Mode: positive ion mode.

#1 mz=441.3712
95.0857	79	C7H11+
107.0860	47	C8H11+
109.1017	70	C8H13+
111.0810	40	C7H11O+
119.0853	35	C9H11+
121.1017	79	C9H13+
133.1017	63	C10H13+
135.1165	67	C10H15+
145.1012	39	C11H13+
147.1178	76	C11H15+
149.1322	76	C11H17+
159.1169	38	C12H15+
161.1320	80	C12H17+
163.1481	94	C12H19+
173.1319	40	C13H17+
175.1486	79	C13H19+
177.1640	39	C13H21+
189.1641	43	C14H21+
203.1793	100	C15H23+
215.1801	62	C16H23+
229.1953	86	C17H25+
423.3625	40	C30H47O+ (loss of H2O)
ID: [M+H]+ of Soyaspongenol C (C30H48O2); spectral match. CC1(C)C=CC2(C)CCC3(C)C(=CCC4C5(C)CCC(O)C(C)(CO)C5CCC43C)C2C1. Class: Lipids and lipid-like molecules / Prenol lipids. RT = 7.7 min

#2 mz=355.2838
67.0548	19	C5H7+
79.0550	17	C6H7+
81.0716	43	C6H9+
91.0550	23	C7H7+
93.0713	22	C7H9+
95.0869	100	C7H11+
105.0712	16	C8H9+
107.0868	24	C8H11+
109.1016	60	C8H13+
119.0857	27	C9H11+
121.1012	43	C9H13+
123.0817	28
123.1172	37	C9H15+
133.1023	38	C10H13+
137.1315	19
147.1179	31	C11H15+
149.1335	26	C11H17+
161.1333	26	C12H17+ (loss of C9H22O4)
163.1481	20	C12H19+ (loss of C9H20O4)
175.1501	30	C13H19+ (loss of C8H20O4)
245.2258	42	C18H29+ (loss of C3H10O4)
263.2377	34	C18H31O+ (loss of C3H8O3)
ID: Composition C21H39O4+; not identified further. RT = 8.1 min

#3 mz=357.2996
67.0550	16
69.0714	21
79.0553	29
81.0707	44	C6H9+
83.0863	40	C6H11+
93.0710	48	C7H9+
95.0865	84	C7H11+
97.0666	25	C6H9O+
97.1019	43	C7H13+
107.0867	40	C8H11+
109.1017	59	C8H13+
111.0815	13	C7H11O+
111.1167	14	C8H15+
121.1017	100	C9H13+
123.1176	21	C9H15+
135.1170	100	C10H15+
149.1329	45	C11H17+
163.1490	21	C12H19+ (loss of C9H22O4)
165.1652	15	C12H21+ (loss of C9H20O4)
247.2432	36	C18H31+ (loss of C3H10O4)
265.2536	56	C18H33O+ (loss of C3H8O3)
339.2896	41	C21H39O3+ (loss of H2O)
ID: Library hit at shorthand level: MG 18:1 | C21H40O4 | [M+H]+. The chain is known only by its carbons and double bonds. Belongs to monoacylglycerol. RT = 8.5 min

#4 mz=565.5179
83.0869	16	C6H11+
95.0869	22	C7H11+
97.1017	16	C7H13+
109.1020	19	C8H13+
111.1173	10	C8H15+
121.1015	28	C9H13+
123.0423	11
123.1163	10	C9H15+
125.0973	11	C8H13O+
135.1175	39	C10H15+
139.1120	17	C9H15O+
149.1334	26	C11H17+
153.1273	18	C10H17O+
163.1484	20	C12H19+
167.1442	12	C11H19O+
177.1647	13	C13H21+
191.1803	12	C14H23+
247.2431	54	C18H31+
265.2531	100	C18H33O+
266.2563	22
283.2647	10	C18H35O2+
529.4960	15	C36H65O2+ (loss of 2 H2O)
ID: Composition C36H69O4+; not identified further. Likely class: Fatty Acyls. RT = 8.9 min

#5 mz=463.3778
95.0862	15	C7H11+
97.0654	11	C6H9O+
109.1014	22	C8H13+
123.0442	16
123.0821	24
125.0613	17	C7H9O2+
127.0756	33	C7H11O2+
137.0984	15
139.0762	100	C8H11O2+
151.0760	12	C9H11O2+
151.1487	15	C11H19+
177.0896	19
235.1315	11
237.1082	12
255.1199	14
319.3003	17	C22H39O+ (loss of C7H12O3)
347.3301	16	C24H43O+ (loss of C5H8O3)
417.3708	25	C28H49O2+ (loss of CH2O2)
445.3651	18
461.2904	11
461.3214	17
463.3777	13	C29H51O4+ (precursor)
ID: Ion formula probably C29H51O4+. RT = 9.8 min.
Chance of each structure for C29H50O4 [M+H]+: Alpha-Tocospiro A, CC(=O)C1(O)C(C)=C(C)C(=O)C12CCC(C)(CCCC(C)CCCC(C)CCCC(C)C)O2, p=0.20 | CC(=O)C12OC(C)(CCCC(C)CCCC(C)CCCC(C)C)CCC1(O)C(=O)C(C)=C2C, p=0.08 | none of these, p=0.72

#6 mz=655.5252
106.0516	16	C3H8NO3+
123.0425	28
123.0822	21
137.0585	21
145.0621	54	C5H9N2O3+
163.0733	14	C5H11N2O4+
179.1052	16
181.0835	18	C5H13N2O5+
197.0792	21	C5H13N2O6+
209.0798	22
237.1126	14	C13H17O4+
251.2371	100	C17H31O+
252.2435	16
280.2644	52	C18H34NO+
308.2589	61	C19H34NO2+
309.2628	20
313.1642	15	C16H25O6+
326.2667	19
329.1581	33	C16H25O7+
341.1598	18	C17H25O7+
395.2885	26
413.3001	25	C22H41N2O5+
ID: C37H71N2O7+; most likely C37H70N2O7 as [M+H]+. No structure assigned. Likely class: Carboxylic acids and derivatives. RT = 10.7 min.
Chance of each structure for C37H70N2O7 [M+H]+: CC(C)CCCCCCCCCCCC(=O)OC(CCCCCCCCCCCC(C)C)CC(=O)NCC(=O)NC(CO)C(=O)O, p=0.30 | NAGlySer 15:0/17:0, CCCCCCCCCCCCCCC(=O)OC(CCCCCCCC)CCCCCCCC(=O)NCC(=O)NC(CO)C(=O)O, p=0.24 | CCCC(C)CCCCCCCCCC(CC(=O)NCC(=O)NC(CO)C(=O)O)OC(=O)CCCCCCCCCCCC(C)C, p=0.03 | none of these, p=0.43

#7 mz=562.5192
95.0875	2
97.0656	3
99.0454	2
109.1025	3
115.0763	2
121.1014	3
123.0430	3
123.0810	5
124.0874	3
137.0962	2
252.2692	9	C17H34N+
253.2746	3
255.1222	2
262.2531	12	C18H32N+
263.2556	2
264.2695	100	C18H34N+
265.2722	18
266.2793	3
282.2794	19	C18H36NO+
283.2852	4
310.3096	5	C20H40NO+
544.5103	3
ID: ceramide; Cer 18:1;O2/18:2; C36H67NO3; [M+H]+. RT = 10.8 min

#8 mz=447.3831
95.0870	7	C7H11+
97.0661	14	C6H9O+
107.0869	10	C8H11+
109.0652	10	C7H9O+
109.1024	13	C8H13+
121.1014	11	C9H13+
123.0815	26
124.0863	12
135.0815	46	C9H11O+
137.0976	11	C9H13O+
139.0767	17	C8H11O2+
163.0759	41	C10H11O2+
163.1125	8	C11H15O+
165.0917	100	C10H13O2+
166.0945	18
177.0897	8
181.0879	18	C10H13O3+
205.1234	10	C13H17O2+
255.1209	6
429.3712	19	C29H49O2+ (loss of H2O)
430.3726	7
447.3830	8	C29H51O3+ (precursor)
ID: Composition C29H51O3+; not identified further. Likely class: Prenol lipids. RT = 10.8 min

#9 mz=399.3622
95.0856	16	C7H11+
97.0661	77	C6H9O+
97.1022	10	C7H13+
109.0656	100	C7H9O+
109.1022	25	C8H13+
121.1035	15
123.0416	10
123.0812	46
123.1183	17	C9H15+
124.0867	13
135.1176	14	C10H15+
137.0976	28	C9H13O+
139.0754	14
147.1183	9	C11H15+
149.1325	14	C11H17+
161.1345	9	C12H17+
169.0873	11
183.0628	12
209.0798	17
267.1217	13
381.3504	11	C28H45+ (loss of H2O)
399.3617	47	C28H47O+ (precursor)
ID: Composition C28H47O+; not identified further. Likely class: Steroids and steroid derivatives. RT = 10.9 min

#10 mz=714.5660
123.0429	6
135.1175	5	C10H15+
147.1182	6	C11H15+
158.0826	9	C7H12NO3+
161.1333	7	C12H17+
177.1280	5	C12H17O+
201.1649	8	C15H21+
211.1498	7	C16H19+
215.1797	12	C16H23+
229.1599	10	C16H21O+
243.1764	7	C17H23O+
252.1575	6
255.1211	5
278.1761	5	C16H24NO3+
304.1913	5	C18H26NO3+
321.2575	16	C24H33+
322.2612	5
329.1585	6
339.2696	39	C24H35O+
340.2727	12
414.3010	100	C26H40NO3+
415.3041	33
ID: C44H76NO6+; most likely C44H75NO6 as [M+H]+. No structure assigned. Likely class: Steroids and steroid derivatives. RT = 10.9 min.
Chance of each structure for C44H75NO6 [M+H]+: CCCCCCCCC=CCCCCCCCC(=O)OC1CCC2(C)C(CCC3C2CC(O)C2(C)C(C(C)CCC(=O)NCC(=O)O)CCC32)C1 (in silico), p=0.14 | none of these, p=0.86

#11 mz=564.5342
97.0664	20	C6H9O+
97.1026	14	C7H13+
109.1011	30	C8H13+
111.0812	15	C7H11O+
113.0621	20
121.1012	22	C9H13+
123.0424	25
123.0809	51
124.0868	38
137.0971	17	C9H13O+
139.1118	13	C9H15O+
151.1480	13	C11H19+
181.0827	13
193.0863	14
264.2699	17	C18H34N+
266.2847	13	C18H36N+
282.2808	100	C18H36NO+
283.2825	23
284.2945	32	C18H38NO+
310.3099	48	C20H40NO+
546.5237	88	C36H68NO2+ (loss of H2O)
547.5270	44
ID: Ion formula probably C36H70NO3+. RT = 11.1 min

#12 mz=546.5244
95.0865	5	C7H11+
99.0450	5	C5H7O2+
107.0859	4
111.0824	4
121.1022	6	C9H13+
123.0405	5
123.0806	9
124.0867	11
125.0615	4
135.1178	4	C10H15+
137.0584	8
141.0930	5	C8H13O2+
169.0871	4
181.0848	4
209.0793	6
252.2692	13	C17H34N+
255.1222	5
262.2553	4	C18H32N+
264.2698	100	C18H34N+
265.2720	19
282.2787	19	C18H36NO+
494.0025	4
ID: ceramide; Cer 18:1;O2/18:1; C36H69NO3; [M+H-H2O]+. RT = 11.2 min

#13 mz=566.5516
97.0658	4
113.0614	3
123.0430	4
123.0822	6
124.0877	5
165.0924	4	C10H13O2+
193.0838	3
195.1021	4
209.0812	4
236.2380	4	C16H30N+
252.2696	13	C17H34N+
253.2714	3
264.2695	100	C18H34N+
265.2740	21
267.1180	3
279.1221	3
282.2804	21	C18H36NO+
283.2841	5
293.1712	3
295.1183	3
310.3130	6	C20H40NO+
548.5392	3
ID: Fragments are those of a ceramide. Mass fits Cer 18:1;O2/18:0, C36H71NO3, as [M+H]+. Double-bond positions are not determined. RT = 11.9 min

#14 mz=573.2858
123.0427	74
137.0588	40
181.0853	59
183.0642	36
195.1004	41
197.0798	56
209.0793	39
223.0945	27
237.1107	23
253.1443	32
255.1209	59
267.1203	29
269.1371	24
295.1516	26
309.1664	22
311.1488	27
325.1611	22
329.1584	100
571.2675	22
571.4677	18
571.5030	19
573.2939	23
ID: No annotation. RT = 12.8 min

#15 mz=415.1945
113.0592	13
123.0435	100
123.0806	15
137.0573	14	C6H10NaO2+
155.0697	13
163.0741	13	C8H12NaO2+
165.0531	15	C7H10NaO3+
181.0859	25	C10H13O3+
183.0628	22	C7H12NaO4+
195.1013	25
197.0799	35
207.1005	14
209.0798	70
211.0957	19
223.0947	36	C10H16NaO4+ (loss of C8H16O5)
237.1085	17	C11H18NaO4+ (loss of C7H14O5)
251.0912	14	C11H16NaO5+ (loss of C7H16O4)
255.1217	60
267.1227	19	C12H20NaO5+ (loss of C6H12O4)
283.1167	23	C12H20NaO6+ (loss of C6H12O3)
413.2176	24
415.1949	27	C18H32NaO9+ (precursor)
ID: Composition C18H32NaO9+; not identified further. This ion alone may not settle the call. RT = 13.1 min

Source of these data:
Source given for the study: Homo sapiens
Mass spectrometer: maXis
Method: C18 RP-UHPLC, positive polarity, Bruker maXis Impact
Extract: ethanol
Project: CIAO C18-LC-MS/MS Positive Polarity
Keywords: fecal, plasma, food
